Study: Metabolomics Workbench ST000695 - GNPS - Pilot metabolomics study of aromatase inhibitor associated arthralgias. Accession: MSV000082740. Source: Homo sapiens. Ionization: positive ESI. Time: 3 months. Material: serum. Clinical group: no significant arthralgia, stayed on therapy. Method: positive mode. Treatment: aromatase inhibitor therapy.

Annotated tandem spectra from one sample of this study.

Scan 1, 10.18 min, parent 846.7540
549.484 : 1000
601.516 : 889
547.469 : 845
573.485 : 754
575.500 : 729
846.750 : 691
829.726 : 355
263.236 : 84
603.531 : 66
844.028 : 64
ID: [M+NH4]+ of TG 50:3, C53H96O6 (rule-based lipid annotation).
Peak formulas, by exact mass: m/z 846.750 C53H100NO6+ precursor | m/z 829.726 C53H97O6+ (NH3 lost) | m/z 603.531 C39H71O4+ | m/z 601.516 C39H69O4+ | m/z 575.500 C37H67O4+ | m/z 573.485 C37H65O4+ | m/z 547.469 C35H63O4+ | m/z 263.236 C18H31O+

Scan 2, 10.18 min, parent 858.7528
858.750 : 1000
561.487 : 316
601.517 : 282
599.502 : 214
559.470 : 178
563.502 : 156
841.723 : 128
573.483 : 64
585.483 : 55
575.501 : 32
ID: triacylglycerol; TG 51:4; C54H96O6; [M+NH4]+. Only the total of carbons and double bonds is known.
Peak formulas, by exact mass: m/z 858.750 C54H100NO6+ precursor | m/z 841.723 C54H97O6+ (NH3 lost) | m/z 601.517 C39H69O4+ | m/z 599.502 C39H67O4+ | m/z 575.501 C37H67O4+ | m/z 563.502 C36H67O4+ | m/z 561.487 C36H65O4+ | m/z 559.470 C36H63O4+

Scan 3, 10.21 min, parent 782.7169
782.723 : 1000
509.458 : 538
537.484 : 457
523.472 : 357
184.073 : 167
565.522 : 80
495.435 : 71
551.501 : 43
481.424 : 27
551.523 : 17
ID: [M+NH4]+ of TG 45:0, C48H92O6 (rule-based lipid annotation).
Peak formulas, by exact mass: m/z 782.723 C48H96NO6+ precursor | m/z 565.522 C36H69O4+ | m/z 551.501 C35H67O4+ | m/z 523.472 C33H63O4+ | m/z 509.458 C32H61O4+ | m/z 481.424 C30H57O4+

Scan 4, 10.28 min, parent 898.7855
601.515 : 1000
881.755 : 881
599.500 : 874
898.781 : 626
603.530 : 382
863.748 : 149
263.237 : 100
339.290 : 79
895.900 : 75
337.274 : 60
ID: Lipid: TG 54:5 (C57H100O6, [M+NH4]+). Sum composition; the individual chains are not resolved.
Peak formulas, by exact mass: m/z 898.781 C57H104NO6+ precursor | m/z 881.755 C57H101O6+ (NH3 lost) | m/z 863.748 C57H99O5+ (H2O + NH3 lost) | m/z 599.500 C39H67O4+ | m/z 339.290 C21H39O3+ | m/z 337.274 C21H37O3+ | m/z 263.237 C18H31O+

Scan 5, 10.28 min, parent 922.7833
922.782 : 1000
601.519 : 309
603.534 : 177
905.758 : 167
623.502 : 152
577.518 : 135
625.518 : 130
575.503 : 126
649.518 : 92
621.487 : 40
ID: triacylglycerol; TG 56:7; C59H100O6; [M+NH4]+. Sum composition; the individual chains are not resolved.
Peak formulas, by exact mass: m/z 922.782 C59H104NO6+ precursor | m/z 905.758 C59H101O6+ (NH3 lost) | m/z 649.518 C43H69O4+ | m/z 625.518 C41H69O4+ | m/z 623.502 C41H67O4+ | m/z 621.487 C41H65O4+ | m/z 603.534 C39H71O4+ | m/z 601.519 C39H69O4+ | m/z 577.518 C37H69O4+ | m/z 575.503 C37H67O4+

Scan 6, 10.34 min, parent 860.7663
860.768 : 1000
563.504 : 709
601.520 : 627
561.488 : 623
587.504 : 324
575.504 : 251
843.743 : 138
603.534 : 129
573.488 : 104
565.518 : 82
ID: triacylglycerol; TG 51:3; C54H98O6; [M+NH4]+.
Peak formulas, by exact mass: m/z 860.768 C54H102NO6+ precursor | m/z 843.743 C54H99O6+ (NH3 lost) | m/z 603.534 C39H71O4+ | m/z 601.520 C39H69O4+ | m/z 587.504 C38H67O4+ | m/z 575.504 C37H67O4+ | m/z 573.488 C37H65O4+ | m/z 565.518 C36H69O4+ | m/z 563.504 C36H67O4+ | m/z 561.488 C36H65O4+

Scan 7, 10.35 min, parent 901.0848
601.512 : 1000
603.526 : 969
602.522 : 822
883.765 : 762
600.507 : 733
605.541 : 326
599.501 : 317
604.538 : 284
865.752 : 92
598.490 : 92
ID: No confident match or formula.

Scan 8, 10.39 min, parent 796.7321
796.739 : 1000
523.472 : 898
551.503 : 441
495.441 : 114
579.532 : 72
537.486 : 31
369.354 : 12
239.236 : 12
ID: Likely formula C49H94O6 ([M+NH4]+, ion C49H98NO6+). Likely class: Glycerolipids.
Peak formulas, by exact mass: m/z 796.739 C49H98NO6+ precursor | m/z 579.532 C37H71O4+ | m/z 551.503 C35H67O4+ | m/z 523.472 C33H63O4+ | m/z 495.441 C31H59O4+

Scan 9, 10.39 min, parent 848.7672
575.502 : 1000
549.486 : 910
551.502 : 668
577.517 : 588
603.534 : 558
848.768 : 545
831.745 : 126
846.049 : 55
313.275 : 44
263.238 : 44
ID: Level 3: TG 50:2 | C53H98O6 | [M+NH4]+. Sum composition; the individual chains are not resolved.
Peak formulas, by exact mass: m/z 848.768 C53H102NO6+ precursor | m/z 831.745 C53H99O6+ (NH3 lost) | m/z 603.534 C39H71O4+ | m/z 577.517 C37H69O4+ | m/z 575.502 C37H67O4+ | m/z 551.502 C35H67O4+ | m/z 549.486 C35H65O4+ | m/z 313.275 C19H37O3+ | m/z 263.238 C18H31O+

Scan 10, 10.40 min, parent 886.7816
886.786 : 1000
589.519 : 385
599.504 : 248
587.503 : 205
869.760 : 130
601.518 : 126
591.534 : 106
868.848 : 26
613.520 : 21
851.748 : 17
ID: Lipid: TG 53:4 (C56H100O6, [M+NH4]+). Sum composition; the individual chains are not resolved.
Peak formulas, by exact mass: m/z 886.786 C56H104NO6+ precursor | m/z 869.760 C56H101O6+ (NH3 lost) | m/z 851.748 C56H99O5+ (H2O + NH3 lost) | m/z 613.520 C40H69O4+ | m/z 601.518 C39H69O4+ | m/z 599.504 C39H67O4+ | m/z 591.534 C38H71O4+ | m/z 589.519 C38H69O4+ | m/z 587.503 C38H67O4+

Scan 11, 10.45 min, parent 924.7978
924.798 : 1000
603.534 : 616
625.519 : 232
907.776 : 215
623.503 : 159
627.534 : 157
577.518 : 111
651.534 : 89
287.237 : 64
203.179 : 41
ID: [M+NH4]+ of TG 56:6, C59H102O6 (rule-based lipid annotation).
Peak formulas, by exact mass: m/z 924.798 C59H106NO6+ precursor | m/z 907.776 C59H103O6+ (NH3 lost) | m/z 651.534 C43H71O4+ | m/z 627.534 C41H71O4+ | m/z 625.519 C41H69O4+ | m/z 623.503 C41H67O4+ | m/z 603.534 C39H71O4+ | m/z 577.518 C37H69O4+ | m/z 287.237 C20H31O+ | m/z 203.179 C15H23+

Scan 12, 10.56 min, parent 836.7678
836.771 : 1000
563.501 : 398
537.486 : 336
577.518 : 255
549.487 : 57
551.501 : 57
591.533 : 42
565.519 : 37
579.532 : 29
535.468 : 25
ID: triacylglycerol; TG 49:1; C52H98O6; [M+NH4]+.
Peak formulas, by exact mass: m/z 836.771 C52H102NO6+ precursor | m/z 591.533 C38H71O4+ | m/z 579.532 C37H71O4+ | m/z 577.518 C37H69O4+ | m/z 565.519 C36H69O4+ | m/z 563.501 C36H67O4+ | m/z 551.501 C35H67O4+ | m/z 549.487 C35H65O4+ | m/z 537.486 C34H65O4+

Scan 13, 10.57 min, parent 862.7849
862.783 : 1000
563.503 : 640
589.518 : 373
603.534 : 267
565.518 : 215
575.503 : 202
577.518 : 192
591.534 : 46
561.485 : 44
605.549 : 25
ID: Lipid: TG 51:2 (C54H100O6, [M+NH4]+). Only the total of carbons and double bonds is known.
Peak formulas, by exact mass: m/z 862.783 C54H104NO6+ precursor | m/z 603.534 C39H71O4+ | m/z 591.534 C38H71O4+ | m/z 589.518 C38H69O4+ | m/z 577.518 C37H69O4+ | m/z 575.503 C37H67O4+ | m/z 565.518 C36H69O4+ | m/z 563.503 C36H67O4+ | m/z 561.485 C36H65O4+

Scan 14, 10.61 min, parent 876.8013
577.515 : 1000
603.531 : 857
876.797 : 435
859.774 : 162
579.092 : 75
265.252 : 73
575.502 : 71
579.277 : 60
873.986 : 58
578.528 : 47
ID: Lipid: TG 52:2 (C55H102O6, [M+NH4]+).
Peak formulas, by exact mass: m/z 876.797 C55H106NO6+ precursor | m/z 859.774 C55H103O6+ (NH3 lost) | m/z 575.502 C37H67O4+ | m/z 265.252 C18H33O+

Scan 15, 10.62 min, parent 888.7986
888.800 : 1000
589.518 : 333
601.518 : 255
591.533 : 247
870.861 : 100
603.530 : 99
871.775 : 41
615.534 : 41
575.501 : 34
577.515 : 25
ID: triacylglycerol; TG 53:3; C56H102O6; [M+NH4]+. Only the total of carbons and double bonds is known.
Peak formulas, by exact mass: m/z 888.800 C56H106NO6+ precursor | m/z 871.775 C56H103O6+ (NH3 lost) | m/z 615.534 C40H71O4+ | m/z 601.518 C39H69O4+ | m/z 591.533 C38H71O4+ | m/z 589.518 C38H69O4+ | m/z 575.501 C37H67O4+

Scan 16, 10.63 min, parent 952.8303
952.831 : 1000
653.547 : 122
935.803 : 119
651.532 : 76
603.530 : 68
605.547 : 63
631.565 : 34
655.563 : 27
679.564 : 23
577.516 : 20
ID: Level 3: TG 58:6 | C61H106O6 | [M+NH4]+.
Peak formulas, by exact mass: m/z 952.831 C61H110NO6+ precursor | m/z 935.803 C61H107O6+ (NH3 lost) | m/z 679.564 C45H75O4+ | m/z 655.563 C43H75O4+ | m/z 653.547 C43H73O4+ | m/z 651.532 C43H71O4+ | m/z 631.565 C41H75O4+ | m/z 605.547 C39H73O4+ | m/z 577.516 C37H69O4+

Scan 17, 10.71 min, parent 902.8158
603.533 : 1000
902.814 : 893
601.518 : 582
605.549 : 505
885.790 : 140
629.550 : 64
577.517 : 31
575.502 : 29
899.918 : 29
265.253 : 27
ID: triacylglycerol; TG 54:3; C57H104O6; [M+NH4]+.
Peak formulas, by exact mass: m/z 902.814 C57H108NO6+ precursor | m/z 885.790 C57H105O6+ (NH3 lost) | m/z 629.550 C41H73O4+ | m/z 605.549 C39H73O4+ | m/z 603.533 C39H71O4+ | m/z 601.518 C39H69O4+

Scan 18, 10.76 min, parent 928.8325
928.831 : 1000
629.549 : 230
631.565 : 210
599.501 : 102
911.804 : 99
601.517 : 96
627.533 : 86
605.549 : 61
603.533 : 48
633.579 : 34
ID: Lipid: TG 56:4 (C59H106O6, [M+NH4]+). Only the total of carbons and double bonds is known.
Peak formulas, by exact mass: m/z 928.831 C59H110NO6+ precursor | m/z 911.804 C59H107O6+ (NH3 lost) | m/z 633.579 C41H77O4+ | m/z 631.565 C41H75O4+ | m/z 629.549 C41H73O4+ | m/z 627.533 C41H71O4+ | m/z 605.549 C39H73O4+ | m/z 603.533 C39H71O4+ | m/z 601.517 C39H69O4+ | m/z 599.501 C39H67O4+

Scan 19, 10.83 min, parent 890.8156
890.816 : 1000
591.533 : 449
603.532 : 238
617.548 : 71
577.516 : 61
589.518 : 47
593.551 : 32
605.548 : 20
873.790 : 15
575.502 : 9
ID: Lipid: TG 53:2 (C56H104O6, [M+NH4]+). Sum composition; the individual chains are not resolved.
Peak formulas, by exact mass: m/z 890.816 C56H108NO6+ precursor | m/z 617.548 C40H73O4+ | m/z 605.548 C39H73O4+ | m/z 603.532 C39H71O4+ | m/z 593.551 C38H73O4+ | m/z 591.533 C38H71O4+ | m/z 589.518 C38H69O4+ | m/z 577.516 C37H69O4+

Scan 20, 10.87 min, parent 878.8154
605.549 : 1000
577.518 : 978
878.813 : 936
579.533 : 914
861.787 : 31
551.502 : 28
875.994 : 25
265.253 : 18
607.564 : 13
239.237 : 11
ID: Level 3: TG 52:1 | C55H104O6 | [M+NH4]+. Sum composition; the individual chains are not resolved.
Peak formulas, by exact mass: m/z 878.813 C55H108NO6+ precursor | m/z 605.549 C39H73O4+ | m/z 579.533 C37H71O4+ | m/z 577.518 C37H69O4+

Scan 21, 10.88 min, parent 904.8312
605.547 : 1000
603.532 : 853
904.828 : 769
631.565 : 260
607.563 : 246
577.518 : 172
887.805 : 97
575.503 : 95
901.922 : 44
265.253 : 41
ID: Level 3: TG 54:2 | C57H106O6 | [M+NH4]+.
Peak formulas, by exact mass: m/z 904.828 C57H110NO6+ precursor | m/z 887.805 C57H107O6+ (NH3 lost) | m/z 631.565 C41H75O4+ | m/z 607.563 C39H75O4+ | m/z 605.547 C39H73O4+ | m/z 603.532 C39H71O4+ | m/z 577.518 C37H69O4+ | m/z 575.503 C37H67O4+ | m/z 265.253 C18H33O+

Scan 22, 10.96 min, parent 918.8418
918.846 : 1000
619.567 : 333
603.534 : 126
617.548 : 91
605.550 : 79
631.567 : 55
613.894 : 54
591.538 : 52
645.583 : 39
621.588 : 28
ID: Lipid: TG 55:2 (C58H108O6, [M+NH4]+). Sum composition; the individual chains are not resolved.
Peak formulas, by exact mass: m/z 918.846 C58H112NO6+ precursor | m/z 645.583 C42H77O4+ | m/z 631.567 C41H75O4+ | m/z 619.567 C40H75O4+ | m/z 617.548 C40H73O4+ | m/z 605.550 C39H73O4+ | m/z 603.534 C39H71O4+ | m/z 591.538 C38H71O4+

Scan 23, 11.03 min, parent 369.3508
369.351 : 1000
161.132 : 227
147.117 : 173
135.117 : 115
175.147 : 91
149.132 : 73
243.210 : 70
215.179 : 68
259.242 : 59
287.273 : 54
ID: Composition C27H45+; not identified further.
Peak formulas, by exact mass: m/z 369.351 C27H45+ precursor | m/z 287.273 C21H35+ (C6H10 lost) | m/z 259.242 C19H31+ | m/z 243.210 C18H27+ | m/z 215.179 C16H23+ | m/z 175.147 C13H19+ | m/z 161.132 C12H17+ | m/z 149.132 C11H17+ | m/z 147.117 C11H15+ | m/z 135.117 C10H15+

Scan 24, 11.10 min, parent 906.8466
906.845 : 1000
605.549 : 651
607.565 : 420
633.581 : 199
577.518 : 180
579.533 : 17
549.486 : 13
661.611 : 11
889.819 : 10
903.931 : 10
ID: Lipid: TG 54:1 (C57H108O6, [M+NH4]+). Sum composition; the individual chains are not resolved.
Peak formulas, by exact mass: m/z 906.845 C57H112NO6+ precursor | m/z 633.581 C41H77O4+ | m/z 607.565 C39H75O4+ | m/z 605.549 C39H73O4+ | m/z 577.518 C37H69O4+

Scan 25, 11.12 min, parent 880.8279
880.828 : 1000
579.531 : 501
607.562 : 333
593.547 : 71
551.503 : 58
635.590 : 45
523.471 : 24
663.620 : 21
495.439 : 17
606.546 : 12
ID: Lipid: TG 52:0 (C55H106O6, [M+NH4]+).
Peak formulas, by exact mass: m/z 880.828 C55H110NO6+ precursor | m/z 551.503 C35H67O4+ | m/z 523.471 C33H63O4+

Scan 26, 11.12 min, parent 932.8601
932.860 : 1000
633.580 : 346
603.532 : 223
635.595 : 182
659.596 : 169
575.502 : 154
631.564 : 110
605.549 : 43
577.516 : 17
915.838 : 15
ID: triacylglycerol; TG 56:2; C59H110O6; [M+NH4]+. Sum composition; the individual chains are not resolved.
Peak formulas, by exact mass: m/z 932.860 C59H114NO6+ precursor | m/z 915.838 C59H111O6+ (NH3 lost) | m/z 659.596 C43H79O4+ | m/z 635.595 C41H79O4+ | m/z 633.580 C41H77O4+ | m/z 631.564 C41H75O4+ | m/z 605.549 C39H73O4+ | m/z 603.532 C39H71O4+ | m/z 577.516 C37H69O4+ | m/z 575.502 C37H67O4+

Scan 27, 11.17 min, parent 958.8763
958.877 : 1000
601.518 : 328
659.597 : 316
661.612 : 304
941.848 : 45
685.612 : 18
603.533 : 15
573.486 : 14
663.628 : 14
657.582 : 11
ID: Lipid: TG 58:3 (C61H112O6, [M+NH4]+). Sum composition; the individual chains are not resolved.
Peak formulas, by exact mass: m/z 958.877 C61H116NO6+ precursor | m/z 941.848 C61H113O6+ (NH3 lost) | m/z 685.612 C45H81O4+ | m/z 663.628 C43H83O4+ | m/z 661.612 C43H81O4+ | m/z 659.597 C43H79O4+ | m/z 603.533 C39H71O4+ | m/z 601.518 C39H69O4+ | m/z 573.486 C37H65O4+

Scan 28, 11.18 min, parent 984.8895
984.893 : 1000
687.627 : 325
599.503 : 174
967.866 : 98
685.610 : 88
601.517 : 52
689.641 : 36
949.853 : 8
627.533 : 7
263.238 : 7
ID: triacylglycerol; TG 60:4; C63H114O6; [M+NH4]+. Only the total of carbons and double bonds is known.
Peak formulas, by exact mass: m/z 984.893 C63H118NO6+ precursor | m/z 967.866 C63H115O6+ (NH3 lost) | m/z 689.641 C45H85O4+ | m/z 687.627 C45H83O4+ | m/z 685.610 C45H81O4+ | m/z 601.517 C39H69O4+ | m/z 599.503 C39H67O4+

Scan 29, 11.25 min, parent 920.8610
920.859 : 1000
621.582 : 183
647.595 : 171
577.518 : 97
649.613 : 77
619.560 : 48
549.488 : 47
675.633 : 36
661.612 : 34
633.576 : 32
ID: triacylglycerol; TG 55:1; C58H110O6; [M+NH4]+. Sum composition; the individual chains are not resolved.
Peak formulas, by exact mass: m/z 920.859 C58H114NO6+ precursor | m/z 675.633 C44H83O4+ | m/z 661.612 C43H81O4+ | m/z 649.613 C42H81O4+ | m/z 647.595 C42H79O4+ | m/z 621.582 C40H77O4+ | m/z 577.518 C37H69O4+ | m/z 549.488 C35H65O4+

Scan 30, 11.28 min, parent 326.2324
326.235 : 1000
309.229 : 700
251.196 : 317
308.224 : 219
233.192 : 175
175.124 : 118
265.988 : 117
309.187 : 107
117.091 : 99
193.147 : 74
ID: Composition C18H32NO4+; not identified further. Possibly formed in the source.
Peak formulas, by exact mass: m/z 326.235 C18H32NO4+ precursor | m/z 309.229 C18H31NO3+• | m/z 308.224 C18H30NO3+ (H2O lost) | m/z 233.192 C16H25O+ (C2H7NO3 lost) | m/z 193.147 C12H19NO+• | m/z 117.091 C6H13O2+
